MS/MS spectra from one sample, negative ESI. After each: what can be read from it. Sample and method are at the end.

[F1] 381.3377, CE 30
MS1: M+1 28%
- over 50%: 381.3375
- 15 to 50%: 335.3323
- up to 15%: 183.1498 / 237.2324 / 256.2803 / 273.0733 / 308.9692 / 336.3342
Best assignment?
Composition C24H45O3-; not identified further. Likely class: Fatty Acyls. Observed at 1026 s.

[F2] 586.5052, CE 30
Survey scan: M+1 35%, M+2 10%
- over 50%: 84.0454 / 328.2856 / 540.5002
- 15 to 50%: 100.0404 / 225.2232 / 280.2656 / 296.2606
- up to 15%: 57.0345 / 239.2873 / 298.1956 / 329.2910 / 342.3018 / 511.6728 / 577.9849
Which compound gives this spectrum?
Composition C34H68NO6-; not identified further. Likely class: Sphingolipids. Observed at 914 s.

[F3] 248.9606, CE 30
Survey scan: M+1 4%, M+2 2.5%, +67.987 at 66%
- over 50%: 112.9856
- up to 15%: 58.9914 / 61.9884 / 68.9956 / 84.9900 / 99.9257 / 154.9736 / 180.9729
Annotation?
Unknown. Observed at 1082 s.

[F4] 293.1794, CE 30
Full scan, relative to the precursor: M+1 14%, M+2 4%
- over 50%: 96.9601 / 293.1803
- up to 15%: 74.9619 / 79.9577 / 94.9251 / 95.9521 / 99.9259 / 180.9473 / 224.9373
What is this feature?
C14H29O4S-; most likely C14H30O4S as [M-H]-. No structure assigned. Likely class: Organic sulfuric acids and derivatives. Observed at 1083 s.
Candidates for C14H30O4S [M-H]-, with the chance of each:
- 30% Myristyl sulfate, CCCCCCCCCCCCCCOS(=O)(=O)O
- 14% sodium-tetradecyl-sulfate, CCCCC(CC)CCC(CC(C)C)OS(=O)(=O)O
- 56% not listed

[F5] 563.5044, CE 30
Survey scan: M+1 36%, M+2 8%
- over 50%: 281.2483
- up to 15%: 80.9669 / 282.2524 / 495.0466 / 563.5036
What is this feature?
Composition C36H67O4-; not identified further. Likely class: Fatty Acyls. Observed at 922 s.

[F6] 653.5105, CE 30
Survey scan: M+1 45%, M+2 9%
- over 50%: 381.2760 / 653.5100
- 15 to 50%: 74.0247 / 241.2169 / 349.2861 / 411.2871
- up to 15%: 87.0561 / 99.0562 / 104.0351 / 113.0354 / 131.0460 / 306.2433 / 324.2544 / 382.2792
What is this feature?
Composition C37H69N2O7-; not identified further. Likely class: Carboxylic acids and derivatives. Observed at 937 s.

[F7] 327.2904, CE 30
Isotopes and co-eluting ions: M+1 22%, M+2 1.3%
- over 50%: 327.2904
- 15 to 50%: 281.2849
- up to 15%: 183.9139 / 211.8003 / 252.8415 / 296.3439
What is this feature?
Composition C20H39O3-; not identified further. Likely class: Fatty Acyls. Observed at 962 s.

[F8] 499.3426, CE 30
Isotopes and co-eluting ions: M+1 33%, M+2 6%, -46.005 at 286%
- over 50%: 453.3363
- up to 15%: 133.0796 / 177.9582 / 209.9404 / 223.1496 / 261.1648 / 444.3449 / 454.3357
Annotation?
Composition C31H47O5-; not identified further. Likely class: Prenol lipids. Observed at 903 s.

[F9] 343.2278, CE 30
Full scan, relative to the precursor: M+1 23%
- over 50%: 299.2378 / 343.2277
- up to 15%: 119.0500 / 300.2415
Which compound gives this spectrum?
C22H31O3-; most likely C22H32O3 as [M-H]-. No structure assigned. Observed at 905 s.
Candidates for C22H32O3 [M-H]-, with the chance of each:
- 30% anacardic acid diene, CCCC=CCC=CCCCCCCCc1cccc(O)c1C(=O)O
- 70% not listed

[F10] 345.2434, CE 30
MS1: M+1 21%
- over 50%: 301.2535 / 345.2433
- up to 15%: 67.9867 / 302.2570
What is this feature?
C22H33O3-; most likely C22H34O3 as [M-H]-. No structure assigned. Observed at 938 s.
Candidates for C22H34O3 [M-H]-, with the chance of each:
- 30% Ginkgolic acid, CCCCCCC=CCCCCCCCc1cccc(O)c1C(=O)O
- 70% not listed

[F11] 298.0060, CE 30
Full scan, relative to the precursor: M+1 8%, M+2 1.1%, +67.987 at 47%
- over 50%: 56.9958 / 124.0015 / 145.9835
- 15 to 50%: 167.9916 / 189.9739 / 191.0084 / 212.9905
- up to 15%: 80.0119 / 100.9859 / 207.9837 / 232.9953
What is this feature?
Unassigned. Observed at 1076 s.

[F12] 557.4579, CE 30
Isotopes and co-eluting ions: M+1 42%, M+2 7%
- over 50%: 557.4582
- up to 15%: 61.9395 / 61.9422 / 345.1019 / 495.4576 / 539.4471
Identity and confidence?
Composition C36H61O4-; not identified further. Observed at 1051 s.
Candidates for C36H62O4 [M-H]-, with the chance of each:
- 12% CCCCCC1C=CC2C(C=CC(CCCCCCCC(=O)O)C2CCCCCCCC(=O)O)C1CCCCC
- 9% CCCCCC1C=C2C(C=CC(CCCCCCCC(=O)O)C2CCCCCCCC(=O)O)CC1CCCCC
- 9% CCCCCC=CCC1C(CCCCCC)C=CC(CCCCCCCC(=O)O)C12CCCCCCC2C(=O)O
- 6% CCCCCCC1C=CC2(CCCCCCC2C(=O)O)C(C=CCCCCCCCC(=O)O)C1CCCCCC
- 64% not listed

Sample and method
Acquired on: Thermo Scientific Q Exactive Plus
